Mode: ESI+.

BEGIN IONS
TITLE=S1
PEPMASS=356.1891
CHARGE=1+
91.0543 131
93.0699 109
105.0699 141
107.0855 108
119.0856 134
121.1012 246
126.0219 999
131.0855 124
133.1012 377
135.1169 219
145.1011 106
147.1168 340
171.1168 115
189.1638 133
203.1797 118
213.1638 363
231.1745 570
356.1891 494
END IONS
Level 3: related to FA 20:4 amide of taurine, with -C4H8 (-56.0626 Da). 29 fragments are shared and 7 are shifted. So [M+H]+ of C18H29NO4S. Probably C4H8 fewer (shorter chain); the site is not known. The formula is firmer than the structure. Retention 8.8 min.

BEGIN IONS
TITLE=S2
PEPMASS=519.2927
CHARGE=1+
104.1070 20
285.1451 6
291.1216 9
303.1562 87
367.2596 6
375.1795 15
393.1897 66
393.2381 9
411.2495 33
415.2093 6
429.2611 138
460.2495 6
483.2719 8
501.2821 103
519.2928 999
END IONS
Ion C27H44NaO8+, likely [M+Na]+ of C27H44O8; structure open. (p = 0.98). Retention 10.3 min.

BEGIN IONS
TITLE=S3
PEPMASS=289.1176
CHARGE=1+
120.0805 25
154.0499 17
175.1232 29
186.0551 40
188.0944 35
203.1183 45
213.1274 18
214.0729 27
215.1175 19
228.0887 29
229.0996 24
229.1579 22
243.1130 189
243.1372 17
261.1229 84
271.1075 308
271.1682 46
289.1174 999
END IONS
Ion C15H17N2O4+, likely [M+H]+ of C15H16N2O4; structure open. (p = 0.97). Retention 7.6 min.

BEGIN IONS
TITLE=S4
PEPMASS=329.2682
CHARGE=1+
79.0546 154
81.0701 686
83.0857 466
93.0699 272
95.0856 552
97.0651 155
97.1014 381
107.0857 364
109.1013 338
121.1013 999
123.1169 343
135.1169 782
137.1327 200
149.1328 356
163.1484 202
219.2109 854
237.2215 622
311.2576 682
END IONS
Ion C19H37O4+, likely [M+H]+ of C19H36O4; structure open. Class: Glycerolipids. (p = 0.99). Retention 10.2 min.

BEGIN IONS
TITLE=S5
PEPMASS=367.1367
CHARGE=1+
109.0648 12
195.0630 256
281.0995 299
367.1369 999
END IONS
Composition C16H24NaO8+; not identified further. (p = 0.97). Retention 8.1 min.

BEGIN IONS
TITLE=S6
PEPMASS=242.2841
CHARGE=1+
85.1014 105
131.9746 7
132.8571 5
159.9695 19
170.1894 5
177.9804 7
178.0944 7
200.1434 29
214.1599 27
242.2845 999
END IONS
Composition C16H36N+; not identified further. Class: Organonitrogen compounds. (p = 1.00). Retention 9.9 min.

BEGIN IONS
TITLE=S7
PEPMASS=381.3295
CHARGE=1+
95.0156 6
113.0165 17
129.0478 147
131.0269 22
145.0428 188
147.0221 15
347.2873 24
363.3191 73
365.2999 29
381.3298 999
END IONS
Unknown. Retention 10.4 min.

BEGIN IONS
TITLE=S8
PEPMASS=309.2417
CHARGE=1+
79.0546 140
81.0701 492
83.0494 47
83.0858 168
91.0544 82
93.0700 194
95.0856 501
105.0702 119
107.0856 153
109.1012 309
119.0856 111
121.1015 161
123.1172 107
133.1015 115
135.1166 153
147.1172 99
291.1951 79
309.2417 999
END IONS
Composition C19H33O3+; not identified further. Possibly formed in the source. (p = 1.00). Retention 9.5 min.

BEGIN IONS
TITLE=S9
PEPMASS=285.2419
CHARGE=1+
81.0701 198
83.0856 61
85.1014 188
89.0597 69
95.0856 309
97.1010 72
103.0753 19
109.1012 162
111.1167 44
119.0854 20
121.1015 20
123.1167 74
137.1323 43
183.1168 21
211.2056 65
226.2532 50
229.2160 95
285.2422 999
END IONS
Composition C17H33O3+; not identified further. (p = 1.00). Retention 9.7 min.

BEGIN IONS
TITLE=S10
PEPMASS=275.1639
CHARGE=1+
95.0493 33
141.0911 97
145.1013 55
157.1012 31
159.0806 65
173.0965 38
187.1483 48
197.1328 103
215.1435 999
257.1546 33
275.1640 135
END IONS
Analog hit: Arglabin | C=C1C(=O)OC2C1CCC1(C)OC13CC=C(C)C23 | [M+H]+ | delta +28.0313 | +C2H4. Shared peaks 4, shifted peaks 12. That gives C17H22O3 ([M+H]+). The formula is firmer than the structure. Retention 8.3 min.

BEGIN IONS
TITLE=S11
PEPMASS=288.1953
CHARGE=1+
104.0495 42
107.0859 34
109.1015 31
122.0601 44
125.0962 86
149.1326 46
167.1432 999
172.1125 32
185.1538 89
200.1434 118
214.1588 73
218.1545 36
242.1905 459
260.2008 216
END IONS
Composition C18H26NO2+; not identified further. (p = 0.99). Retention 9.9 min.

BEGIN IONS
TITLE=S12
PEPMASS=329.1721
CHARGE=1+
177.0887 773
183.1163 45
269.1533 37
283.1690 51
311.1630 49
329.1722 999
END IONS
Composition C18H26NaO4+; not identified further. This ion alone may not settle the call. (p = 0.98). Retention 7.5 min.

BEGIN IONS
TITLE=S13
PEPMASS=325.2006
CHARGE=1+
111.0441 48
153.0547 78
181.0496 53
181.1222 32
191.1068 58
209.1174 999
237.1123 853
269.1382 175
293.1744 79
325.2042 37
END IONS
Ion formula probably C18H29O5+. (p = 0.84). Retention 10.1 min.

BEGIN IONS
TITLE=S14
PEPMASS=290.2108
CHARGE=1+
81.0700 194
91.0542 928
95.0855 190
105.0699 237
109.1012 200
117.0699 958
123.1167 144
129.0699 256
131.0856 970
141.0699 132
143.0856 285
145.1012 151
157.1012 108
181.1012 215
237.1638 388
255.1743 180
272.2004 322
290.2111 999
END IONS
Composition C18H28NO2+; not identified further. (p = 0.99). Retention 6.9 min.

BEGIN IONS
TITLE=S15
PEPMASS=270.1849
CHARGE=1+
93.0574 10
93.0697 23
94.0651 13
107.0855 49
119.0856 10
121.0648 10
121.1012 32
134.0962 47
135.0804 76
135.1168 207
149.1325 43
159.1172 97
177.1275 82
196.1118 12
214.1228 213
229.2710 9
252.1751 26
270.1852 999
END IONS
Composition C18H24NO+; not identified further. (p = 1.00). Retention 10.2 min.

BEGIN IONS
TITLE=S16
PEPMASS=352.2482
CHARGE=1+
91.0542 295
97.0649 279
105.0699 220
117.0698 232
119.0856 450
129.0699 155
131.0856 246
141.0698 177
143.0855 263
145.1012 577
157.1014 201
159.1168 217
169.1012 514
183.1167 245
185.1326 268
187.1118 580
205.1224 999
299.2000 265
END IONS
Ion C20H34NO4+, likely [M+NH4]+ of C20H30O4; structure open. (p = 0.99). Retention 9.3 min.

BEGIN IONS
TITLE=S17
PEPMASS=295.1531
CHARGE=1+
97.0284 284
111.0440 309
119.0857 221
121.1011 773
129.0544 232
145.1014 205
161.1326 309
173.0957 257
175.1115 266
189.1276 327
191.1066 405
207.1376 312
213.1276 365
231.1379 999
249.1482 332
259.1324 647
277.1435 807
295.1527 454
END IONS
Ion C16H23O5+, likely [M+H]+ of C16H22O5; structure open. (p = 0.96). Retention 6.9 min.

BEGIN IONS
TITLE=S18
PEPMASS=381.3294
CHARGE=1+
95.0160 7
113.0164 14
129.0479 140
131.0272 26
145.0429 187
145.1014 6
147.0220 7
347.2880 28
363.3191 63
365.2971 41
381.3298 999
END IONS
No annotation. Retention 10.3 min.

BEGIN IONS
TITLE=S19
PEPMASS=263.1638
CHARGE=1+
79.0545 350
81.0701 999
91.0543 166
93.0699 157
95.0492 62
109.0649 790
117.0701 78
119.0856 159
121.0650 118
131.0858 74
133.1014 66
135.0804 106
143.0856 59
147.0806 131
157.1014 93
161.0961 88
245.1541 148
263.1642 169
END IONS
Composition C16H23O3+; not identified further. (p = 1.00). Retention 9.4 min.

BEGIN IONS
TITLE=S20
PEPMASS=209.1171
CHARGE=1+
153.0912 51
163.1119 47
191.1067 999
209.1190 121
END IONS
Ion C12H17O3+, likely [M+H]+ of C12H16O3; structure open. (p = 0.98). Retention 9.6 min.

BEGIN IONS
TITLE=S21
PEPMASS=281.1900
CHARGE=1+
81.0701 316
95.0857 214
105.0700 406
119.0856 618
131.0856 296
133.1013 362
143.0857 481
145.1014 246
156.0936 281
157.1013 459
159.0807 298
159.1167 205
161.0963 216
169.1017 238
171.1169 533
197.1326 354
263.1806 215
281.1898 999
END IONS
Composition C20H25O+; not identified further. (p = 1.00). Retention 10.0 min.

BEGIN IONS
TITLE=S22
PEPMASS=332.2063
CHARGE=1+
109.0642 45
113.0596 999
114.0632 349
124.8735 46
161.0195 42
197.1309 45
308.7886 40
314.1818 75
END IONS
No confident match or formula. Retention 8.6 min.

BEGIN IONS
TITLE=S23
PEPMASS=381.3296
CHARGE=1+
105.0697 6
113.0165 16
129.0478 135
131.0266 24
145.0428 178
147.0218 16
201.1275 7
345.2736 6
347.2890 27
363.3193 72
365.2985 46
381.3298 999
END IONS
No confident match or formula. Retention 10.5 min.

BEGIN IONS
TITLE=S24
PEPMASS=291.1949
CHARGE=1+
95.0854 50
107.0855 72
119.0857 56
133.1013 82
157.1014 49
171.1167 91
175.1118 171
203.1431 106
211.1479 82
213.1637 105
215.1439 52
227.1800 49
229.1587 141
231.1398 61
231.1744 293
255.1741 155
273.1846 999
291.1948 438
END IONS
Ion C18H27O3+, likely [M+H]+ of C18H26O3; structure open. (p = 0.97). Retention 9.1 min.

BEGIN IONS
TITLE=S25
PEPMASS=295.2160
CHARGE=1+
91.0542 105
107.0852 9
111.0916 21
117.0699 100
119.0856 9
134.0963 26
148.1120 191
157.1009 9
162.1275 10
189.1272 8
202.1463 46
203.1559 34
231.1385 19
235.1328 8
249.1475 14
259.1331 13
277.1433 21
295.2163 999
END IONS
Composition C20H27N2+; not identified further. (p = 1.00). Retention 6.7 min.

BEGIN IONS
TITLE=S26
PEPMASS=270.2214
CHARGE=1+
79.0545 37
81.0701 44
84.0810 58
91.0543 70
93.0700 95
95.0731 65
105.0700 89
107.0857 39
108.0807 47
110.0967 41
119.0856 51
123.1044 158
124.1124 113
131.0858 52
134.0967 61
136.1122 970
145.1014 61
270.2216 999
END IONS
Composition C19H28N+; not identified further. (p = 0.98). Retention 8.4 min.

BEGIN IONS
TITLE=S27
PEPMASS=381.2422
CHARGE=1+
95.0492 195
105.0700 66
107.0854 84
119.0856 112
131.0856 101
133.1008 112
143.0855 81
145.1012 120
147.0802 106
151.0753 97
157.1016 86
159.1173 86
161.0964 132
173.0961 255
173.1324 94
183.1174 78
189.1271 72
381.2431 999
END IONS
Composition C25H33O3+; not identified further. (p = 0.96). Retention 7.6 min.

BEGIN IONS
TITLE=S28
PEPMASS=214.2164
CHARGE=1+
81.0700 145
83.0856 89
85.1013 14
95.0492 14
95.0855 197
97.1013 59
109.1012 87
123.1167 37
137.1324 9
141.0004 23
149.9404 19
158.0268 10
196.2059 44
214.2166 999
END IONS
Ion C13H28NO+, likely [M+H]+ of C13H27NO; structure open. (p = 0.98). Retention 8.8 min.
Candidates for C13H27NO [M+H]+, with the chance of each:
- 2-aminotridec-4-en-1-ol, CCCCCCCCC=CCC(N)CO (0.23)
- 13-aminotridecan-2-one, CC(=O)CCCCCCCCCCCN (0.13)
- 11-(oxiran-2-yl)undecan-1-amine, NCCCCCCCCCCCC1CO1 (0.08)
- something else (0.56)

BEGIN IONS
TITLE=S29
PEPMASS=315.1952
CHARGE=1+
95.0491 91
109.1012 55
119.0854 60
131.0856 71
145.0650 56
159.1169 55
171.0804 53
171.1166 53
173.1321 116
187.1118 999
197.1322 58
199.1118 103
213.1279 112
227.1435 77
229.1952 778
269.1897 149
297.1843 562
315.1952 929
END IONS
Composition C20H27O3+; not identified further. Class: Prenol lipids. (p = 1.00). Retention 10.2 min.

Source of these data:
Source given for the study: environmental samples
MS platform: Q Exactive
Sample: latitude and longitude as deposited: 34.85 N, 121.56 W; method: C18 reverse phase, positive ESI, Q Exactive; material: seawater dissolved organic matter; extract: PPL solid-phase extraction, methanol elution
Project: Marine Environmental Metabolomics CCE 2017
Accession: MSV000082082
